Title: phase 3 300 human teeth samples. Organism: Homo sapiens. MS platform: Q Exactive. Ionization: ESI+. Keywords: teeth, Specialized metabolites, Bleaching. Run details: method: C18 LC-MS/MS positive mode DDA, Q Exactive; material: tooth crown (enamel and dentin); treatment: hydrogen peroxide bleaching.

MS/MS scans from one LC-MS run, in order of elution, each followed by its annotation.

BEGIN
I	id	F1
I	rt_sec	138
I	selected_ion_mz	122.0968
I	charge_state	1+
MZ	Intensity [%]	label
122.097	100	C8H12N+ (precursor)
107.073	3	C7H9N+•
105.071	2	C8H9+ (NH3 lost)
94.066	5	C6H8N+ (C2H4 lost)
93.057	14	C6H7N+•
86.969	1
79.055	1	C6H7+ (C2H5N lost)
67.055	2	C5H7+ (C3H5N lost)
END
Composition C8H12N+; not identified further. Estimated probability 1.00.

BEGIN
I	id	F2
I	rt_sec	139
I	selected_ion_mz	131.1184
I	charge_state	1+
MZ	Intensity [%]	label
131.118	100	C6H15N2O+ (precursor)
107.009	4
88.112	30	C5H14N+ (HNCO lost)
86.060	7	C4H8NO+ (C2H7N lost)
74.060	49	C3H8NO+ (C3H7N lost)
71.086	37	C5H11+ (CH4N2O lost)
61.040	7
57.070	7	C4H9+ (C2H6N2O lost)
END
Likely formula C6H14N2O ([M+H]+, ion C6H15N2O+). Estimated probability 0.98.
Ranked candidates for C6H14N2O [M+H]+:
  0.21 pentylurea, CCCCCNC(N)=O
  0.04 3-methylbutylurea, CC(C)CCNC(N)=O
  0.75 something else

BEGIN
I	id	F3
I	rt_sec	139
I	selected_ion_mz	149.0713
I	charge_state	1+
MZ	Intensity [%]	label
149.071	100	C8H9N2O+ (precursor)
131.061	1	C8H7N2+ (H2O lost)
128.019	1
121.076	1	C7H9N2+ (CO lost)
104.050	1	C7H6N+ (CH3NO lost)
END
Likely formula C8H8N2O ([M+H]+, ion C8H9N2O+). Estimated probability 0.97.
Ranked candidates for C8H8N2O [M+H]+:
  0.10 4,6-dimethyl-2-oxo-1H-pyridine-3-carbonitrile, Cc1cc(C)c(C#N)c(=O)[nH]1
  0.06 2-amino-1H-indol-3-ol, Nc1[nH]c2ccccc2c1O
  0.03 1,4-dihydroquinoxalin-5-ol, Oc1cccc2c1NC=CN2
  0.81 something else

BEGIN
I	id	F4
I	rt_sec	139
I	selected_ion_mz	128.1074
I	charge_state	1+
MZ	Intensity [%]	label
97.007	5
88.952	5
88.112	6
74.060	100	C3H8NO+ (C4H6 lost)
71.086	12	C5H11+ (C2H3NO lost)
60.045	7	C2H6NO+ (C5H8 lost)
57.070	16	C4H9+ (C3H5NO lost)
57.034	7	C3H5O+ (C4H9N lost)
END
Composition C7H14NO+; not identified further. Estimated probability 0.99.

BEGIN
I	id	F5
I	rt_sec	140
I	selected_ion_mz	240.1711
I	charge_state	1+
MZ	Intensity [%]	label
240.173	5	C12H22N3O2+ (precursor)
223.144	12	C12H19N2O2+ (NH3 lost)
221.166	3
183.150	33	C10H19N2O+ (C2H3NO lost)
182.118	3
163.076	4
155.082	22	C7H11N2O2+ (C5H11N lost)
143.119	14	C7H15N2O+ (C5H7NO lost)
128.091	3
127.087	95	C6H11N2O+ (C6H11NO lost)
114.092	4
105.034	4	C7H5O+ (C5H17N3O lost)
86.097	7	C5H12N+ (C7H10N2O2 lost)
70.066	100	C4H8N+ (C8H14N2O2 lost)
END
Composition C12H22N3O2+; not identified further. Likely class: Carboxylic acids and derivatives. Estimated probability 0.99.

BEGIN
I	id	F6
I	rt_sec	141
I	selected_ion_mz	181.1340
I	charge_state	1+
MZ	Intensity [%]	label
181.134	75	C10H17N2O+ (precursor)
164.107	16	C10H14NO+ (NH3 lost)
164.071	16
163.123	15	C10H15N2+ (H2O lost)
162.091	16
152.107	8	C9H14NO+ (CH3N lost)
150.092	9	C9H12NO+ (CH5N lost)
150.055	10
136.076	22	C8H10NO+ (C2H7N lost)
135.081	8	C9H11O+ (CH6N2 lost)
123.081	17	C8H11O+ (C2H6N2 lost)
121.102	9	C9H13+ (CH4N2O lost)
86.097	100	C5H12N+ (C5H5NO lost)
70.066	14	C4H8N+ (C6H9NO lost)
END
Composition C10H17N2O+; not identified further. Estimated probability 0.98.

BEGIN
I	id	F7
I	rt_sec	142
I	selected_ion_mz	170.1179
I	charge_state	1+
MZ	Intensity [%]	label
170.118	15	C9H16NO2+ (precursor)
152.107	100	C9H14NO+ (H2O lost)
152.071	10
125.097	7	C8H13O+ (CH3NO lost)
124.112	10	C8H14N+ (CH2O2 lost)
111.081	10	C7H11O+ (C2H5NO lost)
111.044	7	C6H7O2+ (C3H9N lost)
110.060	7	C6H8NO+ (C3H8O lost)
109.101	10	C8H13+ (CH3NO2 lost)
109.065	13	C7H9O+ (C2H7NO lost)
96.045	52	C5H6NO+ (C4H10O lost)
84.045	18	C4H6NO+ (C5H10O lost)
82.029	11	C4H4NO+ (C5H12O lost)
69.070	34	C5H9+ (C4H7NO2 lost)
END
Likely formula C9H15NO2 ([M+H]+, ion C9H16NO2+). Estimated probability 0.87.

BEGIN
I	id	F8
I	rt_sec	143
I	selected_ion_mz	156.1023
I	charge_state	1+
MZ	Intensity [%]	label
156.102	65	C8H14NO2+ (precursor)
139.076	7	C8H11O2+ (NH3 lost)
138.092	12	C8H12NO+ (H2O lost)
125.060	19	C7H9O2+ (CH5N lost)
124.076	100	C7H10NO+ (CH4O lost)
111.044	6	C6H7O2+ (C2H7N lost)
109.101	5
97.065	12	C6H9O+ (C2H5NO lost)
96.081	7	C6H10N+ (C2H4O2 lost)
95.086	12	C7H11+ (CH3NO2 lost)
86.097	19	C5H12N+ (C3H2O2 lost)
72.081	5	C4H10N+ (C4H4O2 lost)
70.066	6	C4H8N+ (C4H6O2 lost)
69.070	5	C5H9+ (C3H5NO2 lost)
END
Composition C8H14NO2+; not identified further. Estimated probability 1.00.

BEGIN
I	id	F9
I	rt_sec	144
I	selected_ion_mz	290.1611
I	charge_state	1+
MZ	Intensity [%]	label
227.128	19	C12H19O4+ (CH5NO2 lost)
185.118	11	C10H17O3+ (C3H7NO3 lost)
169.086	100	C9H13O3+ (C4H11NO3 lost)
167.107	19	C10H15O2+ (C3H9NO4 lost)
139.112	15	C9H15O+ (C4H9NO5 lost)
127.076	41	C7H11O2+ (C6H13NO4 lost)
123.081	8	C8H11O+ (C5H13NO5 lost)
121.102	7	C9H13+ (C4H11NO6 lost)
120.081	9
111.044	15	C6H7O2+ (C7H17NO4 lost)
109.065	14	C7H9O+ (C6H15NO5 lost)
101.060	21	C5H9O2+ (C8H15NO4 lost)
86.060	24
70.066	26
END
Composition C13H24NO6+; not identified further. Estimated probability 0.99.

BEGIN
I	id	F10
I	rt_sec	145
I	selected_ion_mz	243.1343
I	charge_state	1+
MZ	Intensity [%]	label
226.122	3
197.129	37	C10H17N2O2+ (CH2O2 lost)
172.112	4
141.066	5
132.102	62	C6H14NO2+ (C5H5NO2 lost)
129.066	11	C5H9N2O2+ (C6H10O2 lost)
109.076	22
97.065	5
87.100	3
86.097	100	C5H12N+ (C6H7NO4 lost)
84.045	61	C4H6NO+ (C7H13NO3 lost)
72.081	6	C4H10N+ (C7H9NO4 lost)
70.065	3	C4H8N+ (C7H11NO4 lost)
69.070	3	C5H9+ (C6H10N2O4 lost)
END
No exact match. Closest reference: Pyroglutamylvaline, CC(C)C(NC(=O)C1CCC(=O)N1)C(=O)O ([M+H]+ 229.1183), shifted by +14.0157 (+CH2). Formula C11H18N2O4, [M+H]+. Treat the relationship as a lead only.

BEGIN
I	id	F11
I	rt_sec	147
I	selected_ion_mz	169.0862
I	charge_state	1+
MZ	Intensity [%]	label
169.087	27	C9H13O3+ (precursor)
152.107	12
151.076	17	C9H11O2+ (H2O lost)
150.092	8
127.123	11
127.076	31	C7H11O2+ (C2H2O lost)
124.112	8
123.081	48	C8H11O+ (CH2O2 lost)
111.044	53	C6H7O2+ (C3H6O lost)
109.065	100	C7H9O+ (C2H4O2 lost)
81.070	35	C6H9+ (C3H4O3 lost)
79.054	8	C6H7+ (C3H6O3 lost)
70.066	13
69.034	11	C4H5O+ (C5H8O2 lost)
END
Precursor ion composition C9H13O3+; no structure assigned. Possibly an in-source product of F9.

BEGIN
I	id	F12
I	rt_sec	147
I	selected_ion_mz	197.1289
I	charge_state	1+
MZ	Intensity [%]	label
197.129	58	C10H17N2O2+ (precursor)
180.102	62	C10H14NO2+ (NH3 lost)
178.087	35
152.107	100	C9H14NO+ (CH3NO lost)
150.092	24	C9H12NO+ (CH5NO lost)
138.092	69	C8H12NO+ (C2H5NO lost)
123.081	24	C8H11O+ (C2H6N2O lost)
122.060	28	C7H8NO+ (C3H9NO lost)
110.060	19	C6H8NO+ (C4H9NO lost)
108.045	30	C6H6NO+ (C4H11NO lost)
94.029	20	C5H4NO+ (C5H13NO lost)
86.097	21	C5H12N+ (C5H5NO2 lost)
84.045	24	C4H6NO+ (C6H11NO lost)
70.065	35	C4H8N+ (C6H9NO2 lost)
END
Composition C10H17N2O2+; not identified further. Estimated probability 0.91.

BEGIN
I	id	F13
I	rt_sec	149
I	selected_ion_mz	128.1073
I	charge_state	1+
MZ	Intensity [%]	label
128.107	100	C7H14NO+ (precursor)
110.097	2	C7H12N+ (H2O lost)
97.065	38	C6H9O+ (CH5N lost)
86.097	3	C5H12N+ (C2H2O lost)
85.101	2	C6H13+ (HNCO lost)
83.086	4	C6H11+ (CH3NO lost)
82.065	2	C5H8N+ (C2H6O lost)
82.014	2
79.055	2	C6H7+ (CH7NO lost)
71.086	9	C5H11+ (C2H3NO lost)
69.070	11	C5H9+ (C2H5NO lost)
58.029	15	C2H4NO+ (C5H10 lost)
55.055	4	C4H7+ (C3H7NO lost)
END
Composition C7H14NO+; not identified further. Estimated probability 1.00.

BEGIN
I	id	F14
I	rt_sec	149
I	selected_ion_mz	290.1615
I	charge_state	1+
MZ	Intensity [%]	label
227.128	20	C12H19O4+ (CH5NO2 lost)
209.118	6	C12H17O3+ (CH7NO3 lost)
185.118	6	C10H17O3+ (C3H7NO3 lost)
170.089	8
169.086	100	C9H13O3+ (C4H11NO3 lost)
167.106	18	C10H15O2+ (C3H9NO4 lost)
139.112	16	C9H15O+ (C4H9NO5 lost)
127.076	36	C7H11O2+ (C6H13NO4 lost)
121.101	8	C9H13+ (C4H11NO6 lost)
120.081	13
111.044	10	C6H7O2+ (C7H17NO4 lost)
109.065	14	C7H9O+ (C6H15NO5 lost)
101.060	18	C5H9O2+ (C8H15NO4 lost)
70.065	11
END
Likely formula C13H20O6 ([M+NH4]+, ion C13H24NO6+). Estimated probability 0.90.
Ranked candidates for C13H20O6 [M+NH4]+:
  0.05 6,8-dioxotridecanedioic acid, O=C(O)CCCCC(=O)CC(=O)CCCCC(=O)O
  0.03 CCC1CC(=O)OC(C)CC(=O)OC(C)CC(=O)O1
  0.03 CC(C)(CC(=O)CC(=O)CC(C)(C)C(=O)O)C(=O)O (in silico)
  0.89 something else

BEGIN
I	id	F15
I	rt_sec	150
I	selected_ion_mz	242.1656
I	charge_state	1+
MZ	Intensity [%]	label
242.167	23	C15H20N3+ (precursor)
225.138	7	C15H17N2+ (NH3 lost)
215.155	43	C14H19N2+ (HCN lost)
147.105	6
146.097	22	C10H12N+ (C5H8N2 lost)
143.119	5
109.076	19	C6H9N2+ (C9H11N lost)
97.065	7
86.097	14	C5H12N+ (C10H8N2 lost)
84.081	100	C5H10N+ (C10H10N2 lost)
83.061	14	C4H7N2+ (C11H13N lost)
82.065	6	C5H8N+ (C10H12N2 lost)
72.081	15	C4H10N+ (C11H10N2 lost)
70.065	28	C4H8N+ (C11H12N2 lost)
END
Ion formula probably C15H20N3+. Estimated probability 0.55.

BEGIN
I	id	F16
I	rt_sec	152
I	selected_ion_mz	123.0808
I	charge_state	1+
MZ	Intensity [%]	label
123.081	100	C8H11O+ (precursor)
105.071	2	C8H9+ (H2O lost)
96.081	2
95.086	3	C7H11+ (CO lost)
94.066	3
93.057	3
81.070	5	C6H9+ (C2H2O lost)
80.050	1
79.055	3	C6H7+ (C2H4O lost)
67.055	3	C5H7+ (C3H4O lost)
END
Likely formula C8H10O ([M+H]+, ion C8H11O+). Estimated probability 0.94.

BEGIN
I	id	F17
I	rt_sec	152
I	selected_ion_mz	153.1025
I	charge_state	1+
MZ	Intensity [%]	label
153.103	100	C8H13N2O+ (precursor)
130.017	4
124.112	4
112.007	3
111.081	17	C7H11O+ (CH2N2 lost)
111.055	3	C5H7N2O+ (C3H6 lost)
108.081	3	C7H10N+ (CH3NO lost)
108.045	12	C6H6NO+ (C2H7N lost)
97.040	4	C4H5N2O+ (C4H8 lost)
96.081	3	C6H10N+ (C2H3NO lost)
96.044	3	C5H6NO+ (C3H7N lost)
93.070	12	C7H9+ (CH4N2O lost)
82.065	16	C5H8N+ (C3H5NO lost)
69.045	4	C3H5N2+ (C5H8O lost)
END
Composition C8H13N2O+; not identified further. Estimated probability 0.99.

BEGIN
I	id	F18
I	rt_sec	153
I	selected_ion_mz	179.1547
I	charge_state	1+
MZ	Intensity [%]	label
179.155	100	C11H19N2+ (precursor)
162.128	56	C11H16N+ (NH3 lost)
162.091	5
152.107	3
151.123	5	C9H15N2+ (C2H4 lost)
138.092	2
136.112	12	C9H14N+ (C2H5N lost)
134.097	6	C9H12N+ (C2H7N lost)
123.092	3	C7H11N2+ (C4H8 lost)
123.055	5
120.081	8	C8H10N+ (C3H9N lost)
96.081	2
84.081	6	C5H10N+ (C6H9N lost)
70.066	7	C4H8N+ (C7H11N lost)
END
Likely formula C11H18N2 ([M+H]+, ion C11H19N2+). Estimated probability 0.84.

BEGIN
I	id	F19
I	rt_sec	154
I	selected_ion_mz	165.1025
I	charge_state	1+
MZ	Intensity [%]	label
165.102	91	C9H13N2O+ (precursor)
152.071	3
148.076	6	C9H10NO+ (NH3 lost)
147.092	5	C9H11N2+ (H2O lost)
137.108	5	C8H13N2+ (CO lost)
124.076	3
123.080	4
123.056	4	C6H7N2O+ (C3H6 lost)
122.097	16	C8H12N+ (HNCO lost)
120.081	7	C8H10N+ (CH3NO lost)
109.076	6	C6H9N2+ (C3H4O lost)
105.070	100	C8H9+ (CH4N2O lost)
80.050	5	C5H6N+ (C4H7NO lost)
70.065	6	C4H8N+ (C5H5NO lost)
END
Composition C9H13N2O+; not identified further. Estimated probability 0.99.

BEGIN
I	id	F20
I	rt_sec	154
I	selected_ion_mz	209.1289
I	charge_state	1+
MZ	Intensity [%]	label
209.129	100	C11H17N2O2+ (precursor)
192.102	20	C11H14NO2+ (NH3 lost)
191.155	12
191.118	18	C11H15N2O+ (H2O lost)
181.134	49	C10H17N2O+ (CO lost)
164.107	19	C10H14NO+ (CH3NO lost)
150.091	13	C9H12NO+ (C2H5NO lost)
139.087	12	C7H11N2O+ (C4H6O lost)
111.092	30	C6H11N2+ (C5H6O2 lost)
110.072	28
98.097	23	C6H12N+ (C5H5NO2 lost)
84.081	15	C5H10N+ (C6H7NO2 lost)
81.034	17	C5H5O+ (C6H12N2O lost)
70.065	36	C4H8N+ (C7H9NO2 lost)
END
Composition C11H17N2O2+; not identified further. Estimated probability 0.93.

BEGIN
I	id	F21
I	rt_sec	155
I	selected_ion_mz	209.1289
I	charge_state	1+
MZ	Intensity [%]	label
194.117	26
193.098	16	C10H13N2O2+ (CH4 lost)
166.123	26	C10H16NO+ (HNCO lost)
155.082	17	C7H11N2O2+ (C4H6 lost)
152.108	15	C9H14NO+ (C2H3NO lost)
152.071	16	C8H10NO2+ (C3H7N lost)
151.112	17	C10H15O+ (CH2N2O lost)
149.060	100	C9H9O2+ (C2H8N2 lost)
140.144	15
115.087	41	C5H11N2O+ (C6H6O lost)
105.034	47	C7H5O+ (C4H12N2O lost)
98.060	25	C5H8NO+ (C6H9NO lost)
84.081	15	C5H10N+ (C6H7NO2 lost)
70.065	43	C4H8N+ (C7H9NO2 lost)
END
Ion formula probably C11H17N2O2+. Estimated probability 0.59.

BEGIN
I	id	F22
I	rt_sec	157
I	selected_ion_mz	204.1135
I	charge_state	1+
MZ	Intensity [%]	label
204.114	100	C11H14N3O+ (precursor)
187.085	4
186.091	6
177.102	2	C10H13N2O+ (HCN lost)
169.086	8
159.092	2	C10H11N2+ (CH3NO lost)
158.097	2
141.091	2
137.108	9	C8H13N2+ (C3HNO lost)
131.050	8	C9H7O+ (C2H7N3 lost)
127.076	3
123.081	3	C8H11O+ (C3H3N3 lost)
109.065	11	C7H9O+ (C4H5N3 lost)
82.029	2	C4H4NO+ (C7H10N2 lost)
END
Composition C11H14N3O+; not identified further. Estimated probability 0.91.

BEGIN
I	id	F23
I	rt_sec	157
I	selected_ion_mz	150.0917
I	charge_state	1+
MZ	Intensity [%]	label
150.092	25	C9H12NO+ (precursor)
133.065	5	C9H9O+ (NH3 lost)
128.020	10
123.092	4
110.009	8
108.081	4
108.045	4	C6H6NO+ (C3H6 lost)
107.086	3
106.073	10
105.070	100	C8H9+ (CH3NO lost)
100.024	4
91.054	17	C7H7+ (C2H5NO lost)
82.014	4
68.983	2
END
Composition C9H12NO+; not identified further. Likely class: Benzene and substituted derivatives. Estimated probability 1.00.

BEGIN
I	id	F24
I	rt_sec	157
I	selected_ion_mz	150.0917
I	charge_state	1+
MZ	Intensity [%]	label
150.092	37	C9H12NO+ (precursor)
133.102	3
133.065	4
128.020	4
123.080	2
108.081	3
108.044	2
106.073	5
105.070	100	C8H9+ (CH3NO lost)
105.033	2
100.024	2
91.054	12	C7H7+ (C2H5NO lost)
82.014	2
57.912	2
END
Composition C9H12NO+; not identified further. Likely class: Benzene and substituted derivatives. Estimated probability 1.00.

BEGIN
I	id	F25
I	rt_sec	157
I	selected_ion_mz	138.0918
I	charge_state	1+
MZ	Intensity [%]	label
122.097	13
112.076	39	C6H10NO+ (C2H2 lost)
98.097	22
98.060	59	C5H8NO+ (C3H4 lost)
97.065	16	C6H9O+ (C2H3N lost)
95.086	15	C7H11+ (HNCO lost)
85.040	13
83.086	17	C6H11+ (C2HNO lost)
83.049	15	C5H7O+ (C3H5N lost)
81.070	21	C6H9+ (C2H3NO lost)
72.081	30	C4H10N+ (C4H2O lost)
70.066	100	C4H8N+ (C4H4O lost)
69.034	18	C4H5O+ (C4H7N lost)
55.055	35	C4H7+ (C4H5NO lost)
END
Composition C8H12NO+; not identified further. Estimated probability 0.97.

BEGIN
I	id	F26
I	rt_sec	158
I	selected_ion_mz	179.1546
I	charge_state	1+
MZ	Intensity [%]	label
179.154	100	C11H19N2+ (precursor)
164.095	2
162.128	23	C11H16N+ (NH3 lost)
162.092	5
151.123	8	C9H15N2+ (C2H4 lost)
137.108	2	C8H13N2+ (C3H6 lost)
136.113	4	C9H14N+ (C2H5N lost)
134.097	11	C9H12N+ (C2H7N lost)
123.092	4	C7H11N2+ (C4H8 lost)
122.061	2
120.081	2	C8H10N+ (C3H9N lost)
109.076	2	C6H9N2+ (C5H10 lost)
82.066	3	C5H8N+ (C6H11N lost)
70.066	6	C4H8N+ (C7H11N lost)
END
Likely formula C11H18N2 ([M+H]+, ion C11H19N2+). Estimated probability 0.75.

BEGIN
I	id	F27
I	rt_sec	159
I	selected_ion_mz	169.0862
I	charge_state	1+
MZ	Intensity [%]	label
169.086	10	C9H13O3+ (precursor)
152.071	23
151.075	5	C9H11O2+ (H2O lost)
150.092	10
150.056	5
127.076	9	C7H11O2+ (C2H2O lost)
124.112	5
123.081	32	C8H11O+ (CH2O2 lost)
111.044	22	C6H7O2+ (C3H6O lost)
109.065	100	C7H9O+ (C2H4O2 lost)
98.071	5
81.070	35	C6H9+ (C3H4O3 lost)
79.054	5	C6H7+ (C3H6O3 lost)
72.081	28
END
Likely formula C9H12O3 ([M+H]+, ion C9H13O3+). Estimated probability 0.91.
Ranked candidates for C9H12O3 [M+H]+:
  0.40 3-methyl-2-(3-oxobutyl)-2H-furan-5-one, CC(=O)CCC1OC(=O)C=C1C
  0.10 3,5-dimethyl-5-(2-oxopropyl)furan-2-one, CC(=O)CC1(C)C=C(C)C(=O)O1
  0.05 CC(=O)CCC1=C(C)COC1=O (in silico)
  0.45 something else

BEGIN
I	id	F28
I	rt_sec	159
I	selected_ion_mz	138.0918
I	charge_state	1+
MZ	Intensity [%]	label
138.092	100	C8H12NO+ (precursor)
121.065	2	C8H9O+ (NH3 lost)
120.081	5	C8H10N+ (H2O lost)
110.096	8	C7H12N+ (CO lost)
97.052	2
96.081	42	C6H10N+ (C2H2O lost)
96.044	6	C5H6NO+ (C3H6 lost)
95.086	8	C7H11+ (HNCO lost)
93.070	6	C7H9+ (CH3NO lost)
81.070	3	C6H9+ (C2H3NO lost)
70.066	3	C4H8N+ (C4H4O lost)
69.034	11	C4H5O+ (C4H7N lost)
68.050	2	C4H6N+ (C4H6O lost)
67.055	3	C5H7+ (C3H5NO lost)
END
Composition C8H12NO+; not identified further. Estimated probability 0.99.

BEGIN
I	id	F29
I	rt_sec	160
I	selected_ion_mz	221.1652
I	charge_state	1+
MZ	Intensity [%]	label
221.165	100	C13H21N2O+ (precursor)
205.143	22
204.139	78	C13H18NO+ (NH3 lost)
204.101	2
192.139	9	C12H18NO+ (CH3N lost)
178.123	2
177.102	3	C10H13N2O+ (C3H8 lost)
162.091	4	C10H12NO+ (C3H9N lost)
148.076	14	C9H10NO+ (C4H11N lost)
135.092	3
120.081	6	C8H10N+ (C5H11NO lost)
105.070	3
72.081	4	C4H10N+ (C9H11NO lost)
70.066	6	C4H8N+ (C9H13NO lost)
END
Likely formula C13H20N2O ([M+H]+, ion C13H21N2O+). Estimated probability 0.87.

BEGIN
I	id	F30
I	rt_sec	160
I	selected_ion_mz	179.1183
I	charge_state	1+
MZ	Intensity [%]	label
164.108	27
162.091	18	C10H12NO+ (NH3 lost)
154.123	18
138.092	16	C8H12NO+ (C2H3N lost)
136.076	18	C8H10NO+ (C2H5N lost)
135.081	13	C9H11O+ (CH4N2 lost)
125.107	16	C7H13N2+ (C3H2O lost)
125.071	31	C6H9N2O+ (C4H6 lost)
123.081	100	C8H11O+ (C2H4N2 lost)
121.102	41	C9H13+ (CH2N2O lost)
94.065	16	C6H8N+ (C4H7NO lost)
83.049	20	C5H7O+ (C5H8N2 lost)
81.070	15	C6H9+ (C4H6N2O lost)
70.065	15	C4H8N+ (C6H7NO lost)
END
Composition C10H15N2O+; not identified further. Estimated probability 0.93.

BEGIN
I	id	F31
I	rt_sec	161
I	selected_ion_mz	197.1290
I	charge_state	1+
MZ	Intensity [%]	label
197.129	17	C10H17N2O2+ (precursor)
180.102	7	C10H14NO2+ (NH3 lost)
178.087	8
169.134	5	C9H17N2O+ (CO lost)
152.108	20	C9H14NO+ (CH3NO lost)
150.091	11	C9H12NO+ (CH5NO lost)
129.066	38	C5H9N2O2+ (C5H8 lost)
127.123	6	C7H15N2+ (C3H2O2 lost)
123.081	6	C8H11O+ (C2H6N2O lost)
113.071	5	C5H9N2O+ (C5H8O lost)
86.097	77	C5H12N+ (C5H5NO2 lost)
84.045	100	C4H6NO+ (C6H11NO lost)
70.066	9	C4H8N+ (C6H9NO2 lost)
69.070	26	C5H9+ (C5H8N2O2 lost)
END
Composition C10H17N2O2+; not identified further. Likely class: Carboxylic acids and derivatives. Estimated probability 0.93.

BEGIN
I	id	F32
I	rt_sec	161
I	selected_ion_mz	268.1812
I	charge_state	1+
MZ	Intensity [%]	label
268.181	6	C17H22N3+ (precursor)
247.047	1
242.174	6
241.170	86	C16H21N2+ (HCN lost)
199.124	2
174.127	2
173.119	8
172.112	41	C12H14N+ (C5H8N2 lost)
143.086	2
115.054	1
110.080	3
109.076	100	C6H9N2+ (C11H13N lost)
82.065	1
70.066	23	C4H8N+ (C13H14N2 lost)
END
Composition C17H22N3+; not identified further. Estimated probability 0.99.

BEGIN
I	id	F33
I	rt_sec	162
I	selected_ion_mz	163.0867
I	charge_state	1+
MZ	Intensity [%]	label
148.076	39
147.092	36
138.092	44
137.108	74
134.060	49	C8H8NO+ (CH3N lost)
124.076	40	C7H10NO+ (C2HN lost)
123.056	43	C6H7N2O+ (C3H4 lost)
120.081	100	C8H10N+ (HNCO lost)
105.070	43	C8H9+ (CH2N2O lost)
96.081	49	C6H10N+ (C3HNO lost)
95.060	53	C5H7N2+ (C4H4O lost)
91.054	47	C7H7+ (C2H4N2O lost)
84.081	61
72.081	36
END
Composition C9H11N2O+; not identified further. Estimated probability 0.92.
